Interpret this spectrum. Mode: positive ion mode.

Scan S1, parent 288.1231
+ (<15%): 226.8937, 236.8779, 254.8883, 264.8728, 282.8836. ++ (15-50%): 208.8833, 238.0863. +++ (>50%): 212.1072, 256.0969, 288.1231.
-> Likely formula C16H17NO4 ([M+H]+, ion C16H18NO4+).
Assigned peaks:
- 212.1072: C14H14NO+ loss of C2H4O3
- 238.0863: C15H12NO2+ loss of CH6O2
- 256.0969: C15H14NO3+ loss of CH4O
- 288.1231: precursor
Chance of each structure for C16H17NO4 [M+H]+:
- COC1C=CC2=CC(=O)N3CCC4=C(CC(=O)OC4)C23C1 (10%)
- something else (90%)

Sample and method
MS platform: Q Exactive
Preparation in this study: Sponge extracts analyzed on a Q Exactive in positive ESI mode, with or without post-column metal infusion.
Method: positive mode, no metal infusion
Run type: pooled QC
Study: 06102022 QE pos-mode
Tags: sponge, metal, halogen
